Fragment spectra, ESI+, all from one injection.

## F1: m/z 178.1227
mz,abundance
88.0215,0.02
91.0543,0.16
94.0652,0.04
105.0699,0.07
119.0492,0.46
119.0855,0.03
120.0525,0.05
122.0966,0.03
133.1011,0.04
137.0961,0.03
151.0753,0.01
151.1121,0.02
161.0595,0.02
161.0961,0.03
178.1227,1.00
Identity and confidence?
Fragment formulas: 133.1011 C10H13+, 119.0855 C9H11+, 119.0492 C8H7O+, 105.0699 C8H9+, 94.0652 C6H8N+, 91.0543 C7H7+. The ion is C11H16NO+. It comes off at 360 s.

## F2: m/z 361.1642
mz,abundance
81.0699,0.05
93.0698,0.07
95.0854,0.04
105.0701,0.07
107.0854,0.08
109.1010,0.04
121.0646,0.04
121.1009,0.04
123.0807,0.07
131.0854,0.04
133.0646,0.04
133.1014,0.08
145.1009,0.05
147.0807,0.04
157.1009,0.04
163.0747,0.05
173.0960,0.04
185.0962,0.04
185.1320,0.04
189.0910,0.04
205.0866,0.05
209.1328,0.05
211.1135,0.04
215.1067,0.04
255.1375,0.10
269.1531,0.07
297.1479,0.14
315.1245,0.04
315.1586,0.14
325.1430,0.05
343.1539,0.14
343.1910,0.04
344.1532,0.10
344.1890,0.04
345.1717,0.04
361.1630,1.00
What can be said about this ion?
Fragment formulas: 343.1539 C20H23O5+, 315.1586 C19H23O4+, 297.1479 C19H21O3+. The ion is C20H25O6+. It comes off at 361 s.

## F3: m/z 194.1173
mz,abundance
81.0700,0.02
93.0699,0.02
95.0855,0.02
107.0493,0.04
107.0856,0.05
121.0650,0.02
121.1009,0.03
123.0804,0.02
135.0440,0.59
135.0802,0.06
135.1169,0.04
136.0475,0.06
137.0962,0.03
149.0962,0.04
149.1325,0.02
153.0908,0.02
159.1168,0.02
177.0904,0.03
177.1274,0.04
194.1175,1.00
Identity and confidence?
Main product ions: 135.0802 C9H11O+, 135.0440 C8H7O2+. The ion is C11H16NO2+. It comes off at 361 s.

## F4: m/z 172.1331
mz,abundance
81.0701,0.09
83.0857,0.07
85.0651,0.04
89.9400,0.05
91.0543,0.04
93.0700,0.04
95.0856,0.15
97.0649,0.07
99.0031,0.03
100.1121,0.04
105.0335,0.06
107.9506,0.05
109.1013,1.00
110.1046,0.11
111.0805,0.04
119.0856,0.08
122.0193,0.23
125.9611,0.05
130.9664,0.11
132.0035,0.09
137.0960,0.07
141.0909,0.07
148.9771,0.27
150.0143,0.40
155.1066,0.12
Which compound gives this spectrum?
Fragments: 155.1066 C9H15O2+, 109.1013 C8H13+, 95.0856 C7H11+. Ion C9H18NO2+, likely [M+NH4]+ of C9H14O2; structure open. It comes off at 364 s.

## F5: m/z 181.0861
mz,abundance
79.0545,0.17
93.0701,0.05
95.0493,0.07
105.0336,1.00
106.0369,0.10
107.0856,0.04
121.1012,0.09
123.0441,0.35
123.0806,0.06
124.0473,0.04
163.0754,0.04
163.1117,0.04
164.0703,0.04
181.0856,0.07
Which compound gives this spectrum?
Assigned ions: 123.0441 C7H7O2+, 105.0336 C7H5O+, 79.0545 C6H7+. The ion is C10H13O3+. Likely class: Benzene and substituted derivatives. It comes off at 364 s.

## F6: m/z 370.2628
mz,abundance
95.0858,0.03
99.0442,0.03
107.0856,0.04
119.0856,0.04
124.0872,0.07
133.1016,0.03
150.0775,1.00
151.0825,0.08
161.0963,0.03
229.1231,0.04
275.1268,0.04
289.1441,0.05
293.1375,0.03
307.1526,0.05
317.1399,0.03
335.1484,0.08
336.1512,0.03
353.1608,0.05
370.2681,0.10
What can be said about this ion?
No annotation. It comes off at 365 s.

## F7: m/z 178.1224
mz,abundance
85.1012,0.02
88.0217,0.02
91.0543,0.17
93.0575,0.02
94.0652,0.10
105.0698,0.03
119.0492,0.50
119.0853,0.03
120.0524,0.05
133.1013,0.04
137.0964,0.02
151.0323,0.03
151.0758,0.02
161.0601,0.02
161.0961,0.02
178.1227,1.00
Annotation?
Fragments: 133.1013 C10H13+, 119.0853 C9H11+, 119.0492 C8H7O+, 105.0698 C8H9+, 94.0652 C6H8N+, 91.0543 C7H7+. The ion is C11H16NO+. It comes off at 366 s.
Candidates, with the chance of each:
  (2-formylphenyl)methyl-trimethylazanium, C[N+](C)(C)Cc1ccccc1C=O as [M]+ (0.20)
  trimethyl-(4-methylbenzoyl)azanium, Cc1ccc(C(=O)[N+](C)(C)C)cc1 as [M]+ (0.15)
  3-methyl-N-propylbenzamide, CCCNC(=O)c1cccc(C)c1 as [M+H]+ (0.03)
  other (0.62)

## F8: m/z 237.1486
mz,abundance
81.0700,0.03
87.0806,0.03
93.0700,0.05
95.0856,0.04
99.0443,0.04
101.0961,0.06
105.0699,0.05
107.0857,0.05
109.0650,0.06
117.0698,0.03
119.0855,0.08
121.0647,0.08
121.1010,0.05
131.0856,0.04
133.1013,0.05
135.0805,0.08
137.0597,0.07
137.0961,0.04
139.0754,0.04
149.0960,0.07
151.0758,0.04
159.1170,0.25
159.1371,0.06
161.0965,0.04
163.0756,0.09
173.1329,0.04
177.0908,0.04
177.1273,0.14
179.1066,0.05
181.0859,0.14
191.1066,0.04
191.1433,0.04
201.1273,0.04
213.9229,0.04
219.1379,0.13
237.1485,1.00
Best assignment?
Assigned ions: 181.0859 C10H13O3+, 159.1170 C12H15+. The ion is C14H21O3+. It comes off at 367 s.

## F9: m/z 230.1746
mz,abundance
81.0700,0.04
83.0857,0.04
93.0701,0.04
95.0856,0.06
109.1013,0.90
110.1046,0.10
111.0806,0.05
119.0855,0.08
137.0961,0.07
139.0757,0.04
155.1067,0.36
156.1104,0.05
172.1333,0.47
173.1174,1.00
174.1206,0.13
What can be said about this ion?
Main product ions: 173.1174 C9H17O3+, 172.1333 C9H18NO2+, 155.1067 C9H15O2+, 109.1013 C8H13+. The ion is C12H24NO3+. It comes off at 367 s.

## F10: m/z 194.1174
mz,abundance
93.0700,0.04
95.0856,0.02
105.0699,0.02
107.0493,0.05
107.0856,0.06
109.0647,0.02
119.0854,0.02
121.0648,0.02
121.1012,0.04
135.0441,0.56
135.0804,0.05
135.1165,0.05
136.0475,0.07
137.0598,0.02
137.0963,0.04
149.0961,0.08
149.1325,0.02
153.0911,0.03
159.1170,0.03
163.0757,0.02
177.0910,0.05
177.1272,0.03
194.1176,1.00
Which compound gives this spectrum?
The ion is C11H16NO2+. It comes off at 367 s.

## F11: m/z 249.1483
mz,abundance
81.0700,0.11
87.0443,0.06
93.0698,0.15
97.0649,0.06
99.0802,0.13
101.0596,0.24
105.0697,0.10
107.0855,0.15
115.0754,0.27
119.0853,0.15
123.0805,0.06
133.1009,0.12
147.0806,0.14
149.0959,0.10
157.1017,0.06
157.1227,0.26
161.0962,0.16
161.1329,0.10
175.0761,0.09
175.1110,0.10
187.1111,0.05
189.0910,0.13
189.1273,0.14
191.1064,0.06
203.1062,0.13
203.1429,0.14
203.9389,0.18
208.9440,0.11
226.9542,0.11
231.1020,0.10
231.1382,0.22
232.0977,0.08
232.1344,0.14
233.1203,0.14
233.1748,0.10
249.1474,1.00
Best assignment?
Peaks explained: 231.1382 C15H19O2+, 161.0962 C11H13O+, 157.1227 C9H17O2+, 115.0754 C6H11O2+, 107.0855 C8H11+, 101.0596 C5H9O2+. The ion is C15H21O3+. It comes off at 370 s.

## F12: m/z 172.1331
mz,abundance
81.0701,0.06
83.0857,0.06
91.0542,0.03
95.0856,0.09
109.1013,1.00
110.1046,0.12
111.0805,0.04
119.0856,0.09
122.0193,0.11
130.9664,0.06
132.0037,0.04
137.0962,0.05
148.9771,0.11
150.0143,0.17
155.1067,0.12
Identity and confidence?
Assigned ions: 155.1067 C9H15O2+, 109.1013 C8H13+, 95.0856 C7H11+. Ion C9H18NO2+, likely [M+NH4]+ of C9H14O2; structure open. It comes off at 370 s.

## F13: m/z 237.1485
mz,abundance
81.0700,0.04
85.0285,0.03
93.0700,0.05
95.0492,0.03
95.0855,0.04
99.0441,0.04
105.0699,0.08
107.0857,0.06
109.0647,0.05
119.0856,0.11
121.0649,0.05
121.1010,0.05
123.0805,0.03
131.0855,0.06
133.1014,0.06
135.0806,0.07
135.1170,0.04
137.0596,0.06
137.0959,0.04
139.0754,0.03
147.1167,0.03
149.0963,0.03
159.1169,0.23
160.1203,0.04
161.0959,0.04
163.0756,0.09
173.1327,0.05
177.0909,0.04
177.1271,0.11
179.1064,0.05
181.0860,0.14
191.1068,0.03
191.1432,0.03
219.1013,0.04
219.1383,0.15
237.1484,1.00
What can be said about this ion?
Peaks explained: 219.1383 C14H19O2+, 159.1169 C12H15+. Ion C14H21O3+, likely [M+H]+ of C14H20O3; structure open. It comes off at 372 s.

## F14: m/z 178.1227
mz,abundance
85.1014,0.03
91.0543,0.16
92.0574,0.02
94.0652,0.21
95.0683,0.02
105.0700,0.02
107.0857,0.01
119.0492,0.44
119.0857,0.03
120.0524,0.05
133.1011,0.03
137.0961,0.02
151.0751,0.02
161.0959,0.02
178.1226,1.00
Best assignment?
Assigned ions: 119.0492 C8H7O+, 94.0652 C6H8N+, 91.0543 C7H7+. The ion is C11H16NO+. It comes off at 373 s.
Candidates, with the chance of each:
  (2-formylphenyl)methyl-trimethylazanium, C[N+](C)(C)Cc1ccccc1C=O as [M]+ (0.20)
  trimethyl-(4-methylbenzoyl)azanium, Cc1ccc(C(=O)[N+](C)(C)C)cc1 as [M]+ (0.15)
  3-methyl-N-propylbenzamide, CCCNC(=O)c1cccc(C)c1 as [M+H]+ (0.03)
  other (0.62)

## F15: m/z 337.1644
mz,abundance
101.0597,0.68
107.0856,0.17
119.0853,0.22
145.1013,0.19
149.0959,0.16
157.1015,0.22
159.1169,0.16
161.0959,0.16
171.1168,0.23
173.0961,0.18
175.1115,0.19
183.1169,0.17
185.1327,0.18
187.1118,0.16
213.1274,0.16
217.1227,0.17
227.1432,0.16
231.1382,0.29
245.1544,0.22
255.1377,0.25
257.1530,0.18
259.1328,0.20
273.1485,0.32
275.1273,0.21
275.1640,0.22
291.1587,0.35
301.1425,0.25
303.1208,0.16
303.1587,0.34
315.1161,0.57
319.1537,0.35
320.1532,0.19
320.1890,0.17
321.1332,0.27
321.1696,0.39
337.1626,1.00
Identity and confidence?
Peaks explained: 319.1537 C18H23O5+, 291.1587 C17H23O4+, 273.1485 C17H21O3+, 101.0597 C5H9O2+. Ion C18H25O6+, likely [M+H]+ of C18H24O6; structure open. It comes off at 373 s.

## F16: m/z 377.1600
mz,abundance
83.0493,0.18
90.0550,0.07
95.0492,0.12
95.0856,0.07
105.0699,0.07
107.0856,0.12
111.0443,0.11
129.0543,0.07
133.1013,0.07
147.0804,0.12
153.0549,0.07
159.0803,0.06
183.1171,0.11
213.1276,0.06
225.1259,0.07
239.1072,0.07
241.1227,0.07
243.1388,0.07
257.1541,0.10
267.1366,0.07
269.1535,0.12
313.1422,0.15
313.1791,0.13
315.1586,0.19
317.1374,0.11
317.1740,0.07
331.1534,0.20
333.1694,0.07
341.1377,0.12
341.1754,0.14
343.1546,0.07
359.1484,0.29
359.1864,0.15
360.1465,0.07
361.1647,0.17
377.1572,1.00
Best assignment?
Main product ions: 359.1484 C20H23O6+, 331.1534 C19H23O5+, 315.1586 C19H23O4+, 83.0493 C5H7O+. The ion is C20H25O7+. It comes off at 373 s.

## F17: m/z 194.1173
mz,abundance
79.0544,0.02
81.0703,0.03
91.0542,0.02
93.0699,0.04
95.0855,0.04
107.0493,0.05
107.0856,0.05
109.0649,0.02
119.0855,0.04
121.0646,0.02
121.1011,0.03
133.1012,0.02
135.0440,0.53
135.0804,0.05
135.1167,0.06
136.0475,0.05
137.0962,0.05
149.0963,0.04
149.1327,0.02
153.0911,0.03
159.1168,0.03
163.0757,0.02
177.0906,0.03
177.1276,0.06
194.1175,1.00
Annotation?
Main product ions: 135.1167 C10H15+, 135.0804 C9H11O+, 135.0440 C8H7O2+, 107.0856 C8H11+. The ion is C11H16NO2+. It comes off at 373 s.

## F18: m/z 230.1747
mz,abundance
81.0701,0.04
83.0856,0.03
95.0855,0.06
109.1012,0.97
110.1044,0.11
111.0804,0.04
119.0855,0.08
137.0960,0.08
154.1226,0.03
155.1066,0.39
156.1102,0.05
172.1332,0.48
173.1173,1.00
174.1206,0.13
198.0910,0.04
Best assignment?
Fragments: 173.1173 C9H17O3+, 172.1332 C9H18NO2+, 109.1012 C8H13+. The ion is C12H24NO3+. It comes off at 374 s.

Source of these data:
Source given for the study: environmental samples
Mass spectrometer: Q Exactive
Preparation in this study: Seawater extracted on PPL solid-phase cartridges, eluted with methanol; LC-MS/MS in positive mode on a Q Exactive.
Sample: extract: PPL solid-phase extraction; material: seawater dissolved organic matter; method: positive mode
Data set: Marine DOM Hawaii K-Bay Survey
